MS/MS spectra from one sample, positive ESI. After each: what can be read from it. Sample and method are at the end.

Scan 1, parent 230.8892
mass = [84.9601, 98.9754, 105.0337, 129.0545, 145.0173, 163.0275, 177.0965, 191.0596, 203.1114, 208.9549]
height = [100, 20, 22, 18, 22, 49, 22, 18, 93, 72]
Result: Not annotated. Eluted at 1.1 min.

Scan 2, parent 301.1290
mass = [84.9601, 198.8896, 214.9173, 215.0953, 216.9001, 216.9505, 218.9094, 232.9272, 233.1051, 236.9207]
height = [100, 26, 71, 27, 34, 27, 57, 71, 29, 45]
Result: No confident match or formula. Eluted at 1.1 min.

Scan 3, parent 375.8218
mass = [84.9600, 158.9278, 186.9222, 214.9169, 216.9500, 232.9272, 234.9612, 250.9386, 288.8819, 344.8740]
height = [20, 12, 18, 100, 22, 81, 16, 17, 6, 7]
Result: Not annotated. Eluted at 1.1 min.

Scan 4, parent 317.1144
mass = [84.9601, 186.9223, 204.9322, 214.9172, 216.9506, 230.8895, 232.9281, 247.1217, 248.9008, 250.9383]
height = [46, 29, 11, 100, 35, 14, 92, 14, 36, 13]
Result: No confident match or formula. Eluted at 1.2 min.

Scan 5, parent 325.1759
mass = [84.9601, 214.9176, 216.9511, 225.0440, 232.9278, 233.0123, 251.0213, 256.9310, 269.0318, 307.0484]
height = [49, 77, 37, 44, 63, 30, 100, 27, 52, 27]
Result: Unassigned. Eluted at 1.2 min.

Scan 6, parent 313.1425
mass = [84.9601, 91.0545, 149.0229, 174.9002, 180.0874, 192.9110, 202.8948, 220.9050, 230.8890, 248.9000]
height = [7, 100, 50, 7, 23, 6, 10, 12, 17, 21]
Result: [M+H]+ of C19H20O4: Benzyl butyl phthalate, CCCCOC(=O)c1ccccc1C(=O)OCc1ccccc1, or an isomer much like it. Class: Benzene and substituted derivatives. Eluted at 1.3 min.
Candidates for C19H20O4 [M+H]+, with the chance of each: Benzyl butyl phthalate, CCCCOC(=O)c1ccccc1C(=O)OCc1ccccc1 (0.47); none of these (0.53)
Fragment ions: 149.0229 C8H5O3+; 91.0545 C7H7+

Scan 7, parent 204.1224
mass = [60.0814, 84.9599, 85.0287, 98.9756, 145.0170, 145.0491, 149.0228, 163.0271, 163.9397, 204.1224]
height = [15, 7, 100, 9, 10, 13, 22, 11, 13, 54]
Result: The ion is C9H18NO4+. Class: Fatty Acyls. Eluted at 1.3 min.
Candidates for C9H18NO4 [M+H]+, with the chance of each: Acetylcarnitine, CC(=O)OC(CC(=O)O)C[N+](C)(C)C (0.30); none of these (0.70)
Fragment ions: 204.1224 precursor; 145.0491 C6H9O4+ loss of C3H9N; 85.0287 C4H5O2+; 60.0814 C3H10N+

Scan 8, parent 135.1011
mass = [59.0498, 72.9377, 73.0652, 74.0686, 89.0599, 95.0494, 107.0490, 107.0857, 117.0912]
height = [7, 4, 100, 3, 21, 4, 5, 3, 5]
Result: The ion is C6H15O3+. Class: Organooxygen compounds. Possibly formed in the source. Eluted at 1.6 min.
Fragment ions: 117.0912 C6H13O2+ loss of H2O; 89.0599 C4H9O2+ loss of C2H6O; 73.0652 C4H9O+ loss of C2H6O2; 59.0498 C3H7O+ loss of C3H8O2

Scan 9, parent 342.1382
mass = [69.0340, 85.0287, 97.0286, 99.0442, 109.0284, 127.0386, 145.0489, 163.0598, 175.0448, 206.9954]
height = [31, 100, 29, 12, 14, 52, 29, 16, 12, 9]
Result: C12H24NO10+; most likely C12H20O10 as [M+NH4]+. No structure assigned. Eluted at 1.6 min.
Candidates for C12H20O10 [M+NH4]+, with the chance of each: bis-fructose 2',1:2,1'-dianhydride, OCC1OC2(COC3(CO2)OC(CO)C(O)C3O)C(O)C1O (0.11); OCC1OC(O)C(O)C(O)C1OC1OC2COC(C2O)C1O (0.10); OCC1OC2OCC3(OCC(O)C(O)C3O)OC2C(O)C1O (0.10); OCC1OC2OC3C(OC(CO)C(O)C3O)OC2C(O)C1O (0.10); OCC1OC2OCC3(OC(CO)C(O)C3O)OC2C(O)C1O (0.09); none of these (0.50)
Fragment ions: 163.0598 C6H11O5+; 145.0489 C6H9O4+; 127.0386 C6H7O3+; 109.0284 C6H5O2+; 99.0442 C5H7O2+; 97.0286 C5H5O2+; 85.0287 C4H5O2+; 69.0340 C4H5O+

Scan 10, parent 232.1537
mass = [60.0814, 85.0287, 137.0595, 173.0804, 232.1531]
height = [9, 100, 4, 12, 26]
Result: Level 3: CAR 4:0 | C11H21NO4 | [M+H]+. Eluted at 1.6 min.
Fragment ions: 232.1531 precursor; 173.0804 C8H13O4+ loss of C3H9N; 137.0595 C8H9O2+ loss of C3H13NO2; 85.0287 C4H5O2+; 60.0814 C3H10N+

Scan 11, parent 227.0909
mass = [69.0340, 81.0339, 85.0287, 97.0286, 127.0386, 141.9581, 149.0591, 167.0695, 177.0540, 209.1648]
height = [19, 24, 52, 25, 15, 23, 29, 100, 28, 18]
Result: C11H15O5+; most likely C11H14O5 as [M+H]+. No structure assigned. Eluted at 1.7 min.
Fragment ions: 177.0540 C10H9O3+ loss of CH6O2; 167.0695 C9H11O3+ loss of C2H4O2; 149.0591 C9H9O2+ loss of C2H6O3; 127.0386 C6H7O3+; 97.0286 C5H5O2+; 85.0287 C4H5O2+; 81.0339 C5H5O+; 69.0340 C4H5O+

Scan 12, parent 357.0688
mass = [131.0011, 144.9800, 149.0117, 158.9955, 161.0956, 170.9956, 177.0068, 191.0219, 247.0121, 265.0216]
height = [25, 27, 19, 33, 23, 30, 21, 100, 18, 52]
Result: No confident match or formula. Eluted at 1.7 min.

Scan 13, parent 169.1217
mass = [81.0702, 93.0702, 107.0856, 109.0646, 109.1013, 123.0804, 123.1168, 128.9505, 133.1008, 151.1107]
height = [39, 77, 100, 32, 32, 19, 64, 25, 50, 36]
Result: C10H17O2+; most likely C10H16O2 as [M+H]+. No structure assigned. Eluted at 1.8 min.
Fragment ions: 151.1107 C10H15O+ loss of H2O; 133.1008 C10H13+ loss of 2 H2O; 123.1168 C9H15+ loss of CH2O2; 123.0804 C8H11O+ loss of C2H6O; 109.1013 C8H13+ loss of C2H4O2; 109.0646 C7H9O+ loss of C3H8O; 107.0856 C8H11+ loss of C2H6O2; 93.0702 C7H9+ loss of C3H8O2; 81.0702 C6H9+ loss of C4H8O2

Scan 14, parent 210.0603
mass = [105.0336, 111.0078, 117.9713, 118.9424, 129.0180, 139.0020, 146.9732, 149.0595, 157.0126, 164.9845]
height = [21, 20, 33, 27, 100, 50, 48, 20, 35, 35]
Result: C6H12NO7+; most likely C6H8O7 as [M+NH4]+. No structure assigned. Eluted at 2.2 min.
Candidates for C6H8O7 [M+NH4]+, with the chance of each: Citric acid, O=C(O)CC(O)(CC(=O)O)C(=O)O (0.48); 2-(dioxiran-3-ylmethyl)-2-hydroxybutanedioic acid, O=C(O)CC(O)(CC1OO1)C(=O)O (0.04); 2-[(3R)-3,5,5-trihydroxy-2-oxooxolan-3-yl]acetic acid, O=C(O)CC1(O)CC(O)(O)OC1=O (0.03); none of these (0.45)
Fragment ions: 157.0126 C6H5O5+ loss of 2 H2O + NH3; 129.0180 C5H5O4+ loss of CH7NO3; 111.0078 C5H3O3+ loss of CH9NO4

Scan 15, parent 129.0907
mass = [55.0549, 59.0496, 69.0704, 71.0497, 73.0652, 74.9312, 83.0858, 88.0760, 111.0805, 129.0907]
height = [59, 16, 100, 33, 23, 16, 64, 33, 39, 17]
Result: C7H13O2+; most likely C7H12O2 as [M+H]+. No structure assigned. Eluted at 2.7 min.
Fragment ions: 129.0907 precursor; 111.0805 C7H11O+ loss of H2O; 83.0858 C6H11+ loss of CH2O2; 73.0652 C4H9O+ loss of C3H4O; 71.0497 C4H7O+ loss of C3H6O; 69.0704 C5H9+ loss of C2H4O2; 59.0496 C3H7O+ loss of C4H6O; 55.0549 C4H7+ loss of C3H6O2

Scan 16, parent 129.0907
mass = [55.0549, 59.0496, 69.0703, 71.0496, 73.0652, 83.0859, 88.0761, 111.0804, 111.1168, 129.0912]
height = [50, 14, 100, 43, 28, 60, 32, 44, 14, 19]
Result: C7H13O2+; most likely C7H12O2 as [M+H]+. No structure assigned. Eluted at 3.1 min.
Fragment ions: 129.0912 precursor; 111.0804 C7H11O+ loss of H2O; 83.0859 C6H11+ loss of CH2O2; 73.0652 C4H9O+ loss of C3H4O; 71.0496 C4H7O+ loss of C3H6O; 69.0703 C5H9+ loss of C2H4O2; 59.0496 C3H7O+ loss of C4H6O; 55.0549 C4H7+ loss of C3H6O2

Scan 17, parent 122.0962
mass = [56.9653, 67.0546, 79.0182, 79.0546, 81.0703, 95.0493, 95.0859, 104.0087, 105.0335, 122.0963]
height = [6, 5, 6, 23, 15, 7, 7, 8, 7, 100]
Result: The ion is C8H12N+. Eluted at 3.1 min.
Fragment ions: 122.0963 precursor; 95.0859 C7H11+ loss of HCN; 81.0703 C6H9+ loss of C2H3N; 79.0546 C6H7+ loss of C2H5N; 67.0546 C5H7+ loss of C3H5N

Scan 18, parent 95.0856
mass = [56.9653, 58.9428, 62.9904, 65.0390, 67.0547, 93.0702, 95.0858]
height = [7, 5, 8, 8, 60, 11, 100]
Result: The ion is C7H11+. Eluted at 3.3 min.
Fragment ions: 95.0858 precursor; 67.0547 C5H7+ loss of C2H4; 65.0390 C5H5+ loss of C2H6

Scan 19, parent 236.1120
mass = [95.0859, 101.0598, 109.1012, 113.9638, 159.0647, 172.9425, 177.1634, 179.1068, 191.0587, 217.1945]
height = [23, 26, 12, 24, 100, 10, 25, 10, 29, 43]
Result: C9H18NO6+; most likely C9H14O6 as [M+NH4]+. No structure assigned. Eluted at 3.5 min.
Candidates for C9H14O6 [M+NH4]+, with the chance of each: 1,1-diacetyloxypropan-2-yl acetate, CC(=O)OC(C)C(OC(C)=O)OC(C)=O (0.10); triacetin, CC(=O)OCC(COC(C)=O)OC(C)=O (0.10); none of these (0.80)
Fragment ions: 159.0647 C7H11O4+ loss of C2H7NO2; 109.1012 C8H13+; 101.0598 C5H9O2+; 95.0859 C7H11+

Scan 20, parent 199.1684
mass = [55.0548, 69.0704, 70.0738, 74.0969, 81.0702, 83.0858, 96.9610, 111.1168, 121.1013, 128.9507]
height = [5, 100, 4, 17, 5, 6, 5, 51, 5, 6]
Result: C12H23O2+; most likely C12H22O2 as [M+H]+. No structure assigned. Eluted at 4.1 min.
Fragment ions: 121.1013 C9H13+ loss of C3H10O2; 111.1168 C8H15+ loss of C4H8O2; 83.0858 C6H11+; 81.0702 C6H9+; 69.0704 C5H9+; 55.0548 C4H7+

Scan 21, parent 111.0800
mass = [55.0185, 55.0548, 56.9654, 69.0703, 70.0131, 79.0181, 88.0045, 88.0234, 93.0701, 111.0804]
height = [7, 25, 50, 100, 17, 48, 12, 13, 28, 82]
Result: The ion is C7H11O+. Eluted at 4.1 min.
Candidates for C7H10O [M+H]+, with the chance of each: 4-methylhexa-3,5-dien-2-one, C=CC(C)=CC(C)=O (0.05); hepta-3,5-dien-2-one, CC=CC=CC(C)=O (0.05); none of these (0.90)
Fragment ions: 111.0804 precursor; 93.0701 C7H9+ loss of H2O; 69.0703 C5H9+ loss of C2H2O; 55.0548 C4H7+ loss of C3H4O; 55.0185 C3H3O+ loss of C4H8

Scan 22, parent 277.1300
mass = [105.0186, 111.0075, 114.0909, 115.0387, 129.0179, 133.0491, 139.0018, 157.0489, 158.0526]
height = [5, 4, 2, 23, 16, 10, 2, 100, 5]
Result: No confident match or formula. Eluted at 4.4 min.

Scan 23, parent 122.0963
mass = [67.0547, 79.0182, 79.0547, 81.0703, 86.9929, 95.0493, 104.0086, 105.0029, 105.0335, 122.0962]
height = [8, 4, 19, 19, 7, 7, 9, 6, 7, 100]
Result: The ion is C8H12N+. Eluted at 4.6 min.
Fragment ions: 122.0962 precursor; 81.0703 C6H9+ loss of C2H3N; 79.0547 C6H7+ loss of C2H5N; 67.0547 C5H7+ loss of C3H5N

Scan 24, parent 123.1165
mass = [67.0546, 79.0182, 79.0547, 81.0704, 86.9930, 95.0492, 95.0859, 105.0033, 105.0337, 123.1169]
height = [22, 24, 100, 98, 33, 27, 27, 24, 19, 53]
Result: The ion is C9H15+. Possibly formed in the source. Eluted at 4.9 min.
Fragment ions: 123.1169 precursor; 95.0859 C7H11+ loss of C2H4; 81.0704 C6H9+ loss of C3H6; 79.0547 C6H7+ loss of C3H8; 67.0546 C5H7+ loss of C4H8

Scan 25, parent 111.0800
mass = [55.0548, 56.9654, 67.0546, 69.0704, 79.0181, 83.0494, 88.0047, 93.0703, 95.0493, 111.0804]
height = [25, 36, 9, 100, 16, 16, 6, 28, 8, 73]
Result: The ion is C7H11O+. Eluted at 5.1 min.
Candidates for C7H10O [M+H]+, with the chance of each: 4-methylhexa-3,5-dien-2-one, C=CC(C)=CC(C)=O (0.05); hepta-3,5-dien-2-one, CC=CC=CC(C)=O (0.05); none of these (0.90)
Fragment ions: 111.0804 precursor; 95.0493 C6H7O+ loss of CH4; 93.0703 C7H9+ loss of H2O; 83.0494 C5H7O+ loss of C2H4; 69.0704 C5H9+ loss of C2H2O; 67.0546 C5H7+ loss of C2H4O; 55.0548 C4H7+ loss of C3H4O

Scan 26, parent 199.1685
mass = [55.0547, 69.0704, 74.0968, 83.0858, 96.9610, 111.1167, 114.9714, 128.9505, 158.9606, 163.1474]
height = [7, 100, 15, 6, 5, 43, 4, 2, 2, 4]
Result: The ion is C12H23O2+. Eluted at 5.5 min.
Fragment ions: 111.1167 C8H15+ loss of C4H8O2; 83.0858 C6H11+; 69.0704 C5H9+; 55.0547 C4H7+

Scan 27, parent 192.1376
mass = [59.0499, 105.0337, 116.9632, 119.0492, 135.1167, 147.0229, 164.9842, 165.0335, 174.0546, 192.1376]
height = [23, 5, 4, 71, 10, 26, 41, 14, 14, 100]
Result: The ion is C12H18NO+. Class: Benzene and substituted derivatives. Eluted at 5.7 min.
Fragment ions: 192.1376 precursor; 135.1167 C10H15+ loss of C2H3NO; 119.0492 C8H7O+ loss of C4H11N; 105.0337 C7H5O+ loss of C5H13N; 59.0499 C3H7O+

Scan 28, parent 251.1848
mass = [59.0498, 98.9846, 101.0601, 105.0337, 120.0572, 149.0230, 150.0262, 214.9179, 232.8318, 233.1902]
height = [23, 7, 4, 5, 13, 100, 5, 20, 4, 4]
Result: Unknown. Eluted at 5.8 min.

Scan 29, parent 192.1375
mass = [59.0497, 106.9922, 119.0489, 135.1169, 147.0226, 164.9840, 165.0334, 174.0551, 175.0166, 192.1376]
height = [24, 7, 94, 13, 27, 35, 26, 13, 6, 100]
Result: The ion is C12H18NO+. Class: Benzene and substituted derivatives. Eluted at 6.7 min.
Fragment ions: 192.1376 precursor; 135.1169 C10H15+ loss of C2H3NO; 119.0489 C8H7O+ loss of C4H11N; 59.0497 C3H7O+

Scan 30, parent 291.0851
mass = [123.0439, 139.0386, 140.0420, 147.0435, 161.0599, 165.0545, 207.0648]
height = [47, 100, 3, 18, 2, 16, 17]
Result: [M+H]+, C15H14O6, Oc1cc(O)c2c(c1)OC(c1ccc(O)c(O)c1)C(O)C2, epicatechin [level 2] The spectrum does not separate it from 3`,4,4`,5,7-Pentahydroxyflavan (Oc1cc(O)c2c(c1)OC(c1ccc(O)c(O)c1)CC2O). Class: Flavonoids. Eluted at 7.0 min.
Fragment ions: 207.0648 C11H11O4+ loss of C4H4O2; 165.0545 C9H9O3+; 161.0599 C10H9O2+; 147.0435 C9H7O2+; 139.0386 C7H7O3+; 123.0439 C7H7O2+

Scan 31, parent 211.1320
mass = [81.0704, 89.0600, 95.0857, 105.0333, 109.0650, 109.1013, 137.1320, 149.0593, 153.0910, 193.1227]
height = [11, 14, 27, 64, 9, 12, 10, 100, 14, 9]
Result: The ion is C12H19O3+. Eluted at 7.3 min.
Fragment ions: 193.1227 C12H17O2+ loss of H2O; 153.0910 C9H13O2+ loss of C3H6O; 149.0593 C9H9O2+ loss of C3H10O; 137.1320 C10H17+ loss of C2H2O3; 109.1013 C8H13+; 109.0650 C7H9O+; 105.0333 C7H5O+; 95.0857 C7H11+; 81.0704 C6H9+

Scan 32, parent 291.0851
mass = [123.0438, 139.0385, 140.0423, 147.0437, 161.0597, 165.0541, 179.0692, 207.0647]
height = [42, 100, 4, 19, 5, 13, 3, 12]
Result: epicatechin, C15H14O6, [M+H]+, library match (level 2). SMILES Oc1cc(O)c2c(c1)OC(c1ccc(O)c(O)c1)C(O)C2 Ambiguous: 3`,4,4`,5,7-Pentahydroxyflavan (Oc1cc(O)c2c(c1)OC(c1ccc(O)c(O)c1)CC2O) fits too. Compound class: Phenylpropanoids and polyketides / Flavonoids. Eluted at 7.4 min.
Fragment ions: 207.0647 C11H11O4+ loss of C4H4O2; 179.0692 C10H11O3+; 165.0541 C9H9O3+; 161.0597 C10H9O2+; 147.0437 C9H7O2+; 139.0385 C7H7O3+; 123.0438 C7H7O2+

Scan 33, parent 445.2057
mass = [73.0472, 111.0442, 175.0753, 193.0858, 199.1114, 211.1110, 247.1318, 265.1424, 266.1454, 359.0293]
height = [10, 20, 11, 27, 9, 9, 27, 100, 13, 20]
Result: [M+H]+ of C21H32O10; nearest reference CC(C=CC1(O)C2(C)COC1(C)CC(OC1OC(CO)C(O)C(O)C1O)C2)=CC(=O)O, or a close isomer. Compound class: Lipids and lipid-like molecules / Prenol lipids. Eluted at 7.4 min.
Fragment ions: 265.1424 C15H21O4+; 247.1318 C15H19O3+; 211.1110 C15H15O+; 199.1114 C14H15O+; 193.0858 C11H13O3+; 111.0442 C6H7O2+

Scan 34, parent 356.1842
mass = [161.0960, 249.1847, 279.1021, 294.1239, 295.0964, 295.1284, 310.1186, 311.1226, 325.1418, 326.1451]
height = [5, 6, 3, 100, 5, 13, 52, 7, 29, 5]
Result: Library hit: Glaucine; C21H25NO4; [M+H]+; COc1cc2c(cc1OC)-c1c(OC)c(OC)cc3c1C(C2)N(C)CC3. Compound class: Alkaloids and derivatives > Aporphines. Eluted at 7.5 min.
Fragment ions: 325.1418 C20H21O4+ loss of CH5N; 310.1186 C19H18O4+•; 294.1239 C19H18O3+•; 279.1021 C18H15O3+ loss of C3H11NO

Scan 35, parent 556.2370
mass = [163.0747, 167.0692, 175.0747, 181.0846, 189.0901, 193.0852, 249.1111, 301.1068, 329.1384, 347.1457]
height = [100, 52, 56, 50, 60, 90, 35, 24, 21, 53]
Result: C26H38NO12+; most likely C26H34O12 as [M+NH4]+. No structure assigned. Eluted at 7.5 min.
Fragment ions: 329.1384 C19H21O5+; 301.1068 C17H17O5+; 249.1111 C14H17O4+; 193.0852 C11H13O3+; 189.0901 C12H13O2+; 181.0846 C10H13O3+; 175.0747 C11H11O2+; 167.0692 C9H11O3+; 163.0747 C10H11O2+

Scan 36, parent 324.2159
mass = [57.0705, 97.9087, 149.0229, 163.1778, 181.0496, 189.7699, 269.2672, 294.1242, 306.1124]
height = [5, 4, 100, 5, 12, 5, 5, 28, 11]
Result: C18H30NO4+; most likely C18H26O4 as [M+NH4]+. No structure assigned. Class: Benzene and substituted derivatives. Eluted at 7.6 min.
Candidates for C18H26O4 [M+NH4]+, with the chance of each: Dipentyl phthalate, CCCCCOC(=O)c1ccccc1C(=O)OCCCCC (0.30); Monoisodecyl phthalate, CC(C)CCCCCCCOC(=O)c1ccccc1C(=O)O (0.03); none of these (0.67)
Fragment ions: 181.0496 C9H9O4+; 149.0229 C8H5O3+; 57.0705 C4H9+

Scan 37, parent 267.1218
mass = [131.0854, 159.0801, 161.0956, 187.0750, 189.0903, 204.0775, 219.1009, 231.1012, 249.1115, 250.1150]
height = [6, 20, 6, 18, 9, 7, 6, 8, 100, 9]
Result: C14H19O5+; most likely C14H18O5 as [M+H]+. No structure assigned. Eluted at 7.6 min.
Fragment ions: 249.1115 C14H17O4+ loss of H2O; 231.1012 C14H15O3+ loss of 2 H2O; 219.1009 C13H15O3+ loss of CH4O2; 189.0903 C12H13O2+ loss of C2H6O3; 187.0750 C12H11O2+ loss of C2H8O3; 161.0956 C11H13O+; 159.0801 C11H11O+; 131.0854 C10H11+

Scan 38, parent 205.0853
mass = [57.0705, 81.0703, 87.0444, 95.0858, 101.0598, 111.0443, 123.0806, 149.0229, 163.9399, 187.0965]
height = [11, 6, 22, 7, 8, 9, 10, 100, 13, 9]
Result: The ion is C12H13O3+. Eluted at 7.6 min.
Fragment ions: 149.0229 C8H5O3+ loss of C4H8; 123.0806 C8H11O+ loss of C4H2O2; 111.0443 C6H7O2+ loss of C6H6O; 101.0598 C5H9O2+; 87.0444 C4H7O2+; 81.0703 C6H9+; 57.0705 C4H9+

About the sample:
Listed for the study as a whole: Bacteria, Fungi
Instrument: Q Exactive Plus
Sample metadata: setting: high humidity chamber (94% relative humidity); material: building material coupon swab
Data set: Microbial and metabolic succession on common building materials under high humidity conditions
Tags: metabolomics, built environment
Repository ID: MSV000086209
